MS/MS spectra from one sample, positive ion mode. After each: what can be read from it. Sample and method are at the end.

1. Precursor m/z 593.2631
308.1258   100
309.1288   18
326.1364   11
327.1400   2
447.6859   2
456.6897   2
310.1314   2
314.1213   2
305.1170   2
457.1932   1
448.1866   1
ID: The ion is C34H38N2NaO6+. Elutes at 6.0 min.

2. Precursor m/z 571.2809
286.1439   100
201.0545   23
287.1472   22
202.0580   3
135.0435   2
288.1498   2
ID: The ion is C34H39N2O6+. Elutes at 6.0 min.

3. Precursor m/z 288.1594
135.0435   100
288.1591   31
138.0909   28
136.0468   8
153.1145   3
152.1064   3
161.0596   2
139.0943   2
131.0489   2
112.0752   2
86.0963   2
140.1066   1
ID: Putatively Piperanine (C17H21NO3, [M+H]+): c12ccc(CCC=CC(=O)N3CCCCC3)cc1OCO2. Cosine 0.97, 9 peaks. Elutes at 6.0 min.

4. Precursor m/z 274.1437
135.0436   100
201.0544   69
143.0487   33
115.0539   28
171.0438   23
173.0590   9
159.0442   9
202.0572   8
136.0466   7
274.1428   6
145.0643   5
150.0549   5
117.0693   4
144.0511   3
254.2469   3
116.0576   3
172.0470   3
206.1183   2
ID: [M+H]+, C16H19NO3, CC(C)CNC(=O)C=CC=Cc1ccc2c(c1)OCO2, Piperlonguminine [level 2]. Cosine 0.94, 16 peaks. Elutes at 5.9 min.

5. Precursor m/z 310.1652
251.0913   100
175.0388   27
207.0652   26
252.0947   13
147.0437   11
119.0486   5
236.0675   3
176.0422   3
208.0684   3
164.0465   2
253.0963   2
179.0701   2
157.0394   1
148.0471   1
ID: Putatively Sinapine (C16H24NO5, [M]+): COc1cc(C=CC(=O)OCC[N+](C)(C)C)cc(OC)c1O. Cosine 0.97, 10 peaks. Elutes at 3.1 min.

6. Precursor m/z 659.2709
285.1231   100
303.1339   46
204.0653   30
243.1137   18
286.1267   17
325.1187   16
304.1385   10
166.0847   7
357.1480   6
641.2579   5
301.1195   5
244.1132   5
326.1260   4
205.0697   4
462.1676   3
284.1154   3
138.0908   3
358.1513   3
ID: Ion C35H39N4O9+, likely [M+H]+ of C35H38N4O9; structure open. Elutes at 4.9 min.
Structure candidates for C35H38N4O9 [M+H]+, most likely first: COC(=O)C1C(=O)c2c([nH]c(Cc3[nH]c(C=O)c(C)c3CCO)c2C)C1c1[nH]c(C=C2NC(=O)C(C3CO3)=C2C)c(C)c1CCC(=O)O (in silico): 0.20 | none of these: 0.80

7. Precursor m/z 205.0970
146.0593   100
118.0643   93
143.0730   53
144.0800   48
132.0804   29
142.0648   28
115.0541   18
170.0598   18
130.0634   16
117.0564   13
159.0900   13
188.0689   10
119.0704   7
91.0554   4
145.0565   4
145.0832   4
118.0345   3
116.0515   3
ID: [M+H]+ of Tryptophan (C11H12N2O2); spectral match. c1[nH]c2ccccc2c1CC(N)C(=O)O. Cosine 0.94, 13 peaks. Elutes at 0.9 min.

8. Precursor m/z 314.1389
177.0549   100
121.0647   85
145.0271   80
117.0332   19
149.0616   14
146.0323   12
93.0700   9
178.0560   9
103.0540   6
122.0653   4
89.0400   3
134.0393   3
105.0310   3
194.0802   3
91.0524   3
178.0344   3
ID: Neutral formula C18H19NO4 ([M+H]+); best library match feruloyltyramine, SMILES COc1cc(C=CC(=O)NCCc2ccc(O)cc2)ccc1O. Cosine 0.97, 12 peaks. Elutes at 4.5 min.

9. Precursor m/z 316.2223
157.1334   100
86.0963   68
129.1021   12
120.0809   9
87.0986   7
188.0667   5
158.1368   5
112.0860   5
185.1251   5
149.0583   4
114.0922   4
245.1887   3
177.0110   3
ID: Ion C15H30N3O4+, likely [M+H]+ of C15H29N3O4; structure open. Elutes at 3.4 min.
Structure candidates for C15H29N3O4 [M+H]+, most likely first: Ala-Ile-Ile, CCC(C)C(NC(=O)C(NC(=O)C(C)N)C(C)CC)C(=O)O: 0.08 | Ala-Ile-Leu, CCC(C)C(NC(=O)C(C)N)C(=O)NC(CC(C)C)C(=O)O: 0.06 | Ala-Leu-Ile, CCC(C)C(NC(=O)C(CC(C)C)NC(=O)C(C)N)C(=O)O: 0.05 | Ala-Leu-Leu, CC(C)CC(NC(=O)C(CC(C)C)NC(=O)C(C)N)C(=O)O: 0.03 | none of these: 0.78

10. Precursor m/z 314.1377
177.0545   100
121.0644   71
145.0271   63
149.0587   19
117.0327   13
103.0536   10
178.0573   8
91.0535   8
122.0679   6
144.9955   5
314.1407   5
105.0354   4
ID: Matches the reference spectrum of feruloyltyramine. Formula C18H19NO4, ion [M+H]+, structure COc1cc(C=CC(=O)NCCc2ccc(O)cc2)ccc1O. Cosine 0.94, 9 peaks. Elutes at 4.2 min.

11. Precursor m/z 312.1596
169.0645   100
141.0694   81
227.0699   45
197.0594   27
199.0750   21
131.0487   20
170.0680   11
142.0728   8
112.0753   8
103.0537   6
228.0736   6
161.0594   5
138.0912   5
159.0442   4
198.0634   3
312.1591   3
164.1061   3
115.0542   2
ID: The ion is C19H22NO3+. Likely class: Benzodioxoles. Elutes at 6.6 min.

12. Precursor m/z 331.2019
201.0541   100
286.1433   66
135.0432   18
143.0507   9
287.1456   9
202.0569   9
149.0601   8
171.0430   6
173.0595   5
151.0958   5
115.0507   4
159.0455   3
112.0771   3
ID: Ion C19H27N2O3+, likely [M+H]+ of C19H26N2O3; structure open. Elutes at 6.1 min.

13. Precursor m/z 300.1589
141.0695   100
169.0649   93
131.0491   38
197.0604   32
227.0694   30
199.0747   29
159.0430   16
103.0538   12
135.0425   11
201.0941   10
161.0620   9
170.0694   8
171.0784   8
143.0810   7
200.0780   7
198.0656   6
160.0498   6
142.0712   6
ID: The ion is C18H22NO3+. Elutes at 6.4 min.

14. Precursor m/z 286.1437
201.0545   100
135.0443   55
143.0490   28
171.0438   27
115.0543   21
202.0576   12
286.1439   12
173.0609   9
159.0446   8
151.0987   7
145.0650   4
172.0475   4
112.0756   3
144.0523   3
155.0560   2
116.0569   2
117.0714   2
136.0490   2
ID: [M+H]+, C17H19NO3, c1(C=CC=CC(=O)N2CCCCC2)ccc2c(c1)OCO2, Piperine [level 2]. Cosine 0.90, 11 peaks. Elutes at 6.2 min.

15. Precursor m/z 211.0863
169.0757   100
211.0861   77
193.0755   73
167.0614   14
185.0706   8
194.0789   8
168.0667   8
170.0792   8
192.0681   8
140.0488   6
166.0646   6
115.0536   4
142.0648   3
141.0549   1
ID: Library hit: 1-acetyl beta carboline; C13H10N2O; [M+H]+; CC(=O)c1nccc2c1[nH]c1ccccc12. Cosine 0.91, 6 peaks. Elutes at 5.3 min.

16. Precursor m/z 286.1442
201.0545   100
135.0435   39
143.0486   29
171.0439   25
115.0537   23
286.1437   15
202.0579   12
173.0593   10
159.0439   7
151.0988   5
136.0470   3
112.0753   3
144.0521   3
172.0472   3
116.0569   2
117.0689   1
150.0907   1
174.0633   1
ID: Piperine, C17H19NO3, [M+H]+, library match (level 2). SMILES O=C(C=CC=Cc1ccc2c(c1)OCO2)N1CCCCC1. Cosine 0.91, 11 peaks. Elutes at 6.0 min.

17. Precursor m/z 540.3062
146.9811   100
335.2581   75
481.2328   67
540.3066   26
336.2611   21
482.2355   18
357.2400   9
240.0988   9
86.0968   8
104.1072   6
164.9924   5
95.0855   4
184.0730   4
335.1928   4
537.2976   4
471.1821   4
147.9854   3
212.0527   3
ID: Ion C26H48NNaO7P+, likely [M+Na]+ of C26H48NO7P; structure open. Likely class: Glycerophospholipids. Elutes at 6.4 min.

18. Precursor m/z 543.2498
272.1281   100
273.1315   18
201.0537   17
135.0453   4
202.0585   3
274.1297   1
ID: The ion is C32H35N2O6+. Elutes at 5.6 min.

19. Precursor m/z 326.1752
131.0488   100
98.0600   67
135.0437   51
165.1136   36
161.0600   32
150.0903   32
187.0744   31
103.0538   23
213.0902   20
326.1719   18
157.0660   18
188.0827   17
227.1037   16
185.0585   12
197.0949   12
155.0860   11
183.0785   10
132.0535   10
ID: The ion is C20H24NO3+. Elutes at 6.6 min.

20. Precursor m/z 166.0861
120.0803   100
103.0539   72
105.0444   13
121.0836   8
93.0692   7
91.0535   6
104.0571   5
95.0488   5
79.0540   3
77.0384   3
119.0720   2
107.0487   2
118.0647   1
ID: [M+H]+, C9H11NO2, NC(Cc1ccccc1)C(=O)O, Phenylalanine [level 2]. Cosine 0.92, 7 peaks. Elutes at 0.5 min.

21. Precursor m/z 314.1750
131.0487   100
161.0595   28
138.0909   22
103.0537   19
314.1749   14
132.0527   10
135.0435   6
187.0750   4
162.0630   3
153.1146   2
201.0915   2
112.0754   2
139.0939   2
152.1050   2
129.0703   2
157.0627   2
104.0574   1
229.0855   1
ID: The ion is C19H24NO3+. Elutes at 6.5 min.

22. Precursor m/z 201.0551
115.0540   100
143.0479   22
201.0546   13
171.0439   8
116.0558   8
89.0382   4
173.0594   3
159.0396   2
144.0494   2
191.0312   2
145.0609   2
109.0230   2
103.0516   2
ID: The ion is C12H9O3+. Elutes at 6.1 min.
Structure candidates, most likely first: Piperic Acid, O=C(O)C=CC=Cc1ccc2c(c1)OCO2 as [M+H-H2O]+: 0.30 | 4-(1,3-benzodioxol-5-ylmethylidene)cyclobut-2-en-1-one, O=C1C=CC1=Cc1ccc2c(c1)OCO2 as [M+H]+: 0.03 | none of these: 0.67

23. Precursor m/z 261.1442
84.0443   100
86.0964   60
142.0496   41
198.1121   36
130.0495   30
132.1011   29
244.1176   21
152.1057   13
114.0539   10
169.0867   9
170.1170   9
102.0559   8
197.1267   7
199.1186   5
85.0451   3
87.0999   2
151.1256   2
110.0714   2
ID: Level 2: gamma-Glutamylleucine | C11H20N2O5 | [M+H]+ | CC(C)CC(NC(=O)CCC(N)C(=O)O)C(=O)O Stereochemistry is not determined. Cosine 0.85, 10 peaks. Elutes at 1.1 min.

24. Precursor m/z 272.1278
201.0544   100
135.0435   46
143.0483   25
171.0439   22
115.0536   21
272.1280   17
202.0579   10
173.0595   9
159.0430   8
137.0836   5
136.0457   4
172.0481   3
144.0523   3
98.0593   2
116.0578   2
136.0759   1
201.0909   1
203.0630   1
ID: [M+H]+, C16H17NO3, O=C(C=CC=Cc1ccc2c(c1)OCO2)N1CCCC1, Piperyline [level 2]. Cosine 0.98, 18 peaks. Elutes at 5.6 min.

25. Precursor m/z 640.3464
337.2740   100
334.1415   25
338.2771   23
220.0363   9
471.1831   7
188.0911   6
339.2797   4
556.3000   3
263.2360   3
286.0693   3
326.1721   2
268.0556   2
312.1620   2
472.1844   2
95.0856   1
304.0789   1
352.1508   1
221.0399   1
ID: Ion C29H55NO12P+, likely [M+H]+ of C29H54NO12P; structure open. Likely class: Glycerophospholipids. Elutes at 6.6 min.
Structure candidates for C29H54NO12P [M+H]+, most likely first: CCCCCC=CCC=CCCCCCCCC(=O)OC(CO)COP(=O)(O)OCCNCC1(O)OCC(O)C(O)C1O: 0.19 | CCCCCC=CCC=CCCCCCCCC(=O)OCC(O)COP(=O)(O)OCCNCC1(O)OCC(O)C(O)C1O: 0.18 | none of these: 0.63

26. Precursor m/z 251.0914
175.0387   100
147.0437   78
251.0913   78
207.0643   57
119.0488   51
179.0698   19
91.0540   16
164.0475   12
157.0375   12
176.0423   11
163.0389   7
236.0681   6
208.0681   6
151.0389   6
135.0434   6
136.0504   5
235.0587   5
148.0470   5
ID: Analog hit: Sinapic acid | COc1cc(C=CC(=O)O)cc(OC)c1O | [M+H]+ | delta +26.0157 | +C2H2. Ion C13H15O5+, neutral C13H14O5. Suggests C2H2 more (two carbons and a double bond). The formula is firmer than the structure. Elutes at 3.1 min.

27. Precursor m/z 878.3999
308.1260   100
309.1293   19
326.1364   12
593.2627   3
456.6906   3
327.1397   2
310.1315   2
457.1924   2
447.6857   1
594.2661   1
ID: No annotation. Elutes at 6.1 min.

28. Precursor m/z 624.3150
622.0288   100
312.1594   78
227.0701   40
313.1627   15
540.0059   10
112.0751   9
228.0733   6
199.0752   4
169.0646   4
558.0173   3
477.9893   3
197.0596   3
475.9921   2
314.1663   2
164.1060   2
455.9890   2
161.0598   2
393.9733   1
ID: Not annotated. Elutes at 6.5 min.

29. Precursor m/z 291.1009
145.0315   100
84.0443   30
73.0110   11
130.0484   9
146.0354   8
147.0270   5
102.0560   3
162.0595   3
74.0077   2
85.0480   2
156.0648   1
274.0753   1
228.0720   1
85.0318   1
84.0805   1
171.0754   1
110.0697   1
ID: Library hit: Glutamyl-S-allylcysteine; C11H18N2O5S; [M+H]+; C=CCSCC(NC(=O)CCC(N)C(=O)O)C(=O)O. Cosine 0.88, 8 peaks. Elutes at 0.8 min.

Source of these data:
Source given for the study: food metagenome
Instrument: maXis
Material: food
Extract: ethanol-water
Method: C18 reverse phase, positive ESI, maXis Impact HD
Study: GFOP - Food - Plate1-26;28
Repository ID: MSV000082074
